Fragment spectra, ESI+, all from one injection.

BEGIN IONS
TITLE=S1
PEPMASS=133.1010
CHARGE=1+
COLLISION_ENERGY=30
105.0705 100 C8H9+ (C2H4 lost)
133.1010 69 C10H13+ precursor
88.0220 36
104.9643 21
56.9431 16
118.9427 12
72.9378 10
90.9480 10
86.0969 9
93.0707 8 C7H9+ (C3H4 lost)
91.0551 8 C7H7+ (C3H6 lost)
74.9537 6
86.9534 6
106.0735 6
END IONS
Composition C10H13+; not identified further. It comes off at 9.8 min.

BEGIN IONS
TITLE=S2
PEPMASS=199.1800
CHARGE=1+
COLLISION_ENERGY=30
199.1807 100 C11H23N2O+ precursor
73.0402 74 C2H5N2O+ (C9H18 lost)
74.0971 72 C4H12N+ (C7H11NO lost)
100.0760 23 C5H10NO+ (C6H13N lost)
83.0861 14 C6H11+ (C5H12N2O lost)
69.0708 9 C5H9+ (C6H14N2O lost)
61.0406 7
72.0452 7 C3H6NO+ (C8H17N lost)
107.0858 5 C8H11+ (C3H12N2O lost)
121.1009 5 C9H13+ (C2H10N2O lost)
139.0754 5
182.1544 4 C11H20NO+ (NH3 lost)
111.1175 4 C8H15+ (C3H8N2O lost)
97.0653 4 C6H9O+ (C5H14N2 lost)
END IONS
Ion C11H23N2O+, likely [M+H]+ of C11H22N2O; structure open. It comes off at 9.8 min.
Candidates for C11H22N2O [M+H]+, with the chance of each: 3-cyclohexyl-1,1-diethylurea, CCN(CC)C(=O)NC1CCCCC1 (0.10); something else (0.90)

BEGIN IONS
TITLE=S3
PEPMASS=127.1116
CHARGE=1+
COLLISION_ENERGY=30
109.1013 100 C8H13+ (H2O lost)
67.0551 48 C5H7+ (C3H8O lost)
82.0656 37
100.0759 36
69.0706 32 C5H9+ (C3H6O lost)
81.0706 30 C6H9+ (C2H6O lost)
113.0191 26
113.9640 24
85.0518 21
83.0861 21 C6H11+ (C2H4O lost)
66.8877 16
92.1007 16
END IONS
Ion C8H15O+, likely [M+H]+ of C8H14O; structure open. Likely class: Organooxygen compounds. It comes off at 9.8 min.
Candidates for C8H14O [M+H]+, with the chance of each: sulcatone, CC(=O)CCC=C(C)C (0.25); 5-Octen-2-one, CCC=CCCC(C)=O (0.05); 3,5-dimethylcyclohexanone, CC1CC(=O)CC(C)C1 (0.04); 5-Methyl-5-hepten-2-one, CC=C(C)CCC(C)=O (0.03); something else (0.63)

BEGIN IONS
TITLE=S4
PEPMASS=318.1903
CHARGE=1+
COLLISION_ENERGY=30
99.0443 100 C5H7O2+
97.0654 85 C6H9O+
88.0762 68
115.0763 44 C6H11O2+
58.0659 41
101.0602 41 C5H9O2+
157.0869 37 C8H13O3+ (C7H15NO3 lost)
113.0601 31 C6H9O2+
125.0607 27 C7H9O2+ (C8H19NO4 lost)
223.1329 25 C13H19O3+ (C2H9NO3 lost)
95.0862 24 C7H11+
111.0443 22 C6H7O2+
109.0656 22 C7H9O+
237.1483 19
END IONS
Composition C15H28NO6+; not identified further. It comes off at 9.8 min.

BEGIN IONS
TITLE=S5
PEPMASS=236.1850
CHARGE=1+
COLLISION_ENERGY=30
86.0970 100 C5H12N+ (C6H14O4 lost)
179.1060 27
58.0659 23 C3H8N+ (C8H18O4 lost)
57.0708 22 C4H9+ (C7H17NO4 lost)
191.1433 19
190.1223 15
159.0661 14
97.0653 10 C6H9O+ (C5H17NO3 lost)
113.0601 9 C6H9O2+ (C5H17NO2 lost)
90.9571 8
232.8368 8
149.0956 8
END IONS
Composition C11H26NO4+; not identified further. It comes off at 9.8 min.

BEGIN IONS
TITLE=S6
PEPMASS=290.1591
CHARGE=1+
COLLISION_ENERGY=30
58.0660 100
140.1438 58
169.0868 33 C9H13O3+ (C4H11NO3 lost)
227.1278 24 C12H19O4+ (CH5NO2 lost)
171.1025 19 C9H15O3+ (C4H9NO3 lost)
167.1067 18 C10H15O2+ (C3H9NO4 lost)
163.0752 15 C10H11O2+ (C3H13NO4 lost)
120.0886 14
209.1172 13 C12H17O3+ (CH7NO3 lost)
255.1235 13 C13H19O5+ (H2O + NH3 lost)
119.0864 12 C9H11+ (C4H13NO6 lost)
123.0815 12 C8H11O+ (C5H13NO5 lost)
213.1115 11
153.0902 11
END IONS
Composition C13H24NO6+; not identified further. It comes off at 9.8 min.

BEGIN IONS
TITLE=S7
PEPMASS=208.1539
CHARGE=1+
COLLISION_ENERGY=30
101.0602 100 C5H9O2+ (C4H13NO2 lost)
73.0656 82 C4H9O+ (C5H13NO3 lost)
149.0594 50
143.9589 17
121.1010 16
117.9799 15
161.9708 14
107.0858 14 C8H11+ (CH11NO4 lost)
84.9604 13
58.0659 13
135.1174 12
114.9570 11
87.0450 10 C4H7O2+ (C5H15NO2 lost)
60.0817 9
END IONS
Ion C9H22NO4+, likely [M+NH4]+ of C9H18O4; structure open. It comes off at 9.9 min.
Candidates for C9H18O4 [M+NH4]+, with the chance of each: 1-(1-methoxypropan-2-yloxy)propan-2-yl acetate, COCC(C)OCC(C)OC(C)=O (0.24); 2-(1-methoxypropan-2-yloxy)propyl acetate, COCC(C)OC(C)COC(C)=O (0.05); 2-(2-methoxypropoxy)propyl acetate, COC(C)COC(C)COC(C)=O (0.05); something else (0.66)

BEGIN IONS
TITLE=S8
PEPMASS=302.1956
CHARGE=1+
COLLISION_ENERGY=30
88.0762 100 C4H10NO+
58.0659 51 C3H8N+
221.1545 50 C14H21O2+ (CH7NO3 lost)
249.1472 40
167.0698 39
140.1440 37 C9H18N+ (C6H10O5 lost)
99.0442 37 C5H7O2+
78.9064 33
113.0601 31 C6H9O2+ (C9H19NO3 lost)
101.0592 29 C5H9O2+
275.9951 28
260.1754 27
193.2051 26
95.1038 26
END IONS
Composition C15H28NO5+; not identified further. It comes off at 9.9 min.

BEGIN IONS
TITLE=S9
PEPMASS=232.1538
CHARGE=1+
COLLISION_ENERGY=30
215.1288 100 C11H19O4+ (NH3 lost)
169.1223 40 C10H17O2+ (CH5NO2 lost)
174.1281 39
151.1118 34 C10H15O+ (CH7NO3 lost)
133.1010 28 C10H13+ (CH9NO4 lost)
109.1024 23 C8H13+ (C3H9NO4 lost)
165.0906 22 C10H13O2+ (CH9NO2 lost)
197.1173 22 C11H17O3+ (H2O + NH3 lost)
179.1083 21 C11H15O2+ (2 H2O + NH3 lost)
137.0963 15 C9H13O+ (C2H9NO3 lost)
58.0659 12
155.1077 12 C9H15O2+ (C2H7NO2 lost)
183.1025 11 C10H15O3+ (CH7NO lost)
189.1390 11
END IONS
Ion C11H22NO4+, likely [M+NH4]+ of C11H18O4; structure open. It comes off at 9.9 min.

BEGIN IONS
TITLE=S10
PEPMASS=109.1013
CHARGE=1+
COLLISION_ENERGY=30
109.1013 100 C8H13+ precursor
67.0552 99 C5H7+ (C3H6 lost)
81.0707 28 C6H9+ (C2H4 lost)
55.0552 8 C4H7+ (C4H6 lost)
79.0549 6 C6H7+ (C2H6 lost)
107.0858 5
69.0706 3
68.0583 2
END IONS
Composition C8H13+; not identified further. It comes off at 10.0 min.

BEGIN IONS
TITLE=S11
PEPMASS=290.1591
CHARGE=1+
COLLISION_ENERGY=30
171.1017 100 C9H15O3+ (C4H9NO3 lost)
58.0659 75
169.0867 57 C9H13O3+ (C4H11NO3 lost)
140.1440 42
113.0601 35 C6H9O2+ (C7H15NO4 lost)
119.0852 34 C9H11+ (C4H13NO6 lost)
101.0602 31 C5H9O2+ (C8H15NO4 lost)
241.1077 27 C12H17O5+ (CH7NO lost)
127.0757 25 C7H11O2+ (C6H13NO4 lost)
237.1483 24
111.0443 22 C6H7O2+ (C7H17NO4 lost)
209.1172 22 C12H17O3+ (CH7NO3 lost)
213.1115 19
120.0886 19
END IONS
Composition C13H24NO6+; not identified further. It comes off at 10.0 min.

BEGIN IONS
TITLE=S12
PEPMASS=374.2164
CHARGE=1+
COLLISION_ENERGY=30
169.0866 100 C9H13O3+
88.0762 47
113.0601 43 C6H9O2+
97.0653 34 C6H9O+
279.1575 26
98.9844 24
115.0752 22 C6H11O2+
109.0656 21 C7H9O+
123.0815 20 C8H11O+
233.1539 19 C15H21O2+ (C3H11NO5 lost)
191.1433 19 C13H19O+ (C5H13NO6 lost)
121.1010 18 C9H13+
101.0602 18 C5H9O2+
181.0865 18 C10H13O3+ (C8H19NO4 lost)
END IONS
Composition C18H32NO7+; not identified further. It comes off at 10.0 min.

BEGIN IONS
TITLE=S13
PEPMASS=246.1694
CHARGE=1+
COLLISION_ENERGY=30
147.1176 100 C11H15+ (CH9NO4 lost)
69.9395 90
193.1237 84 C12H17O2+ (2 H2O + NH3 lost)
165.1268 81
123.1165 60 C9H15+ (C3H9NO4 lost)
183.1377 58 C11H19O2+ (CH5NO2 lost)
201.1495 52 C11H21O3+ (CH3NO lost)
183.9112 47
100.0759 46 C5H10NO+ (C7H14O3 lost)
182.1544 44 C11H20NO+ (CH2O2 + H2O lost)
128.0720 37 C6H10NO2+ (C6H14O2 lost)
201.9228 35
169.1202 35
200.1655 33 C11H22NO2+ (CH2O2 lost)
END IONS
Composition C12H24NO4+; not identified further. It comes off at 10.1 min.
Candidates for C12H20O4 [M+NH4]+, with the chance of each: 3,9-dihydroxy-2-propyl-2,3,4,7,8,9-hexahydrooxecin-10-one, CCCC1OC(=O)C(O)CCC=CCC1O (0.13); something else (0.87)

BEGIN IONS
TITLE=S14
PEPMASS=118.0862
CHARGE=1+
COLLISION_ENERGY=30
72.0817 100 C4H10N+ (CH2O2 lost)
118.0867 73 C5H12NO2+ precursor
91.0551 48
84.9602 42
104.9633 16
58.0659 12 C3H8N+ (C2H4O2 lost)
56.9431 10
59.0738 8
68.9825 7
72.9301 6
END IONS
Composition C5H12NO2+; not identified further. Likely class: Carboxylic acids and derivatives. It comes off at 10.1 min.

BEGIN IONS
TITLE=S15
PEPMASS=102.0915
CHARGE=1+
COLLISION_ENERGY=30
74.0970 100 C4H12N+ (CO lost)
58.0659 38 C3H8N+ (C2H4O lost)
72.0816 14 C4H10N+ (CH2O lost)
57.0709 10 C4H9+ (CH3NO lost)
71.0498 8 C4H7O+ (CH5N lost)
85.0288 6
87.0688 4
END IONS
Composition C5H12NO+; not identified further. It comes off at 10.1 min.

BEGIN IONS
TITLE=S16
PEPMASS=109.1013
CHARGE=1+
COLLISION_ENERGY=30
67.0552 100 C5H7+ (C3H6 lost)
109.1013 97 C8H13+ precursor
81.0707 29 C6H9+ (C2H4 lost)
55.0551 6 C4H7+ (C4H6 lost)
79.0549 5 C6H7+ (C2H6 lost)
107.0858 3
69.0706 3
65.0394 3
END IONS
Composition C8H13+; not identified further. It comes off at 10.2 min.

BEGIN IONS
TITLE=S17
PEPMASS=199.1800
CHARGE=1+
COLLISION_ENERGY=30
199.1807 100 C11H23N2O+ precursor
74.0971 86 C4H12N+ (C7H11NO lost)
73.0403 58 C2H5N2O+ (C9H18 lost)
100.0761 27 C5H10NO+ (C6H13N lost)
155.0162 17
83.0861 16 C6H11+ (C5H12N2O lost)
69.0708 9 C5H9+ (C6H14N2O lost)
119.0607 9
72.0454 8 C3H6NO+ (C8H17N lost)
121.1013 7 C9H13+ (C2H10N2O lost)
61.0405 7
81.0706 6 C6H9+ (C5H14N2O lost)
91.0551 6 C7H7+ (C4H16N2O lost)
107.0858 5 C8H11+ (C3H12N2O lost)
END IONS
Ion C11H23N2O+, likely [M+H]+ of C11H22N2O; structure open. It comes off at 10.2 min.
Candidates for C11H22N2O [M+H]+, with the chance of each: 3-cyclohexyl-1,1-diethylurea, CCN(CC)C(=O)NC1CCCCC1 (0.10); something else (0.90)

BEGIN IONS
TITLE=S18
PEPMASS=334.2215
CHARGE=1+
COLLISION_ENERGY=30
97.0654 100 C6H9O+
131.0708 60 C6H11O3+
101.0603 58 C5H9O2+
113.0602 53 C6H9O2+
95.0863 49 C7H11+
109.0648 37 C7H9O+
169.0869 31 C9H13O3+ (C7H19NO3 lost)
123.0802 22 C8H11O+
69.0706 22 C5H9+
81.0706 18 C6H9+
171.1004 18
99.0452 17 C5H7O2+
111.0809 17 C7H11O+
217.0665 17
END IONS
Ion C16H32NO6+, likely [M+NH4]+ of C16H28O6; structure open. It comes off at 10.3 min.

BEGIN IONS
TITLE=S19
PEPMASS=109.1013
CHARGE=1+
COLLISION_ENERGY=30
109.1013 100 C8H13+ precursor
67.0552 88 C5H7+ (C3H6 lost)
81.0707 31 C6H9+ (C2H4 lost)
55.0551 7 C4H7+ (C4H6 lost)
79.0549 6 C6H7+ (C2H6 lost)
107.0858 6
65.0394 3
69.0706 3
80.0502 2
END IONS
Composition C8H13+; not identified further. It comes off at 10.3 min.

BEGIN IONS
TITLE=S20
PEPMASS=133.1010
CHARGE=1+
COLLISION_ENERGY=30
105.0705 100 C8H9+ (C2H4 lost)
133.1010 63 C10H13+ precursor
88.0221 31
104.9642 16
56.9431 14
93.0707 9 C7H9+ (C3H4 lost)
118.9436 8
90.9480 8
72.9378 7
86.0969 7
74.9537 5
88.9696 5
106.0735 5
86.9534 4
END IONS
Composition C10H13+; not identified further. It comes off at 10.4 min.

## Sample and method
Organism or sample type: Homo sapiens
Acquired on: Agilent 6545 QTOF
Strain: MDA-MB-231
Extract: 80% methanol
Genotype: KDM2B knockdown (shKDM2B)
Material: breast cancer cells
This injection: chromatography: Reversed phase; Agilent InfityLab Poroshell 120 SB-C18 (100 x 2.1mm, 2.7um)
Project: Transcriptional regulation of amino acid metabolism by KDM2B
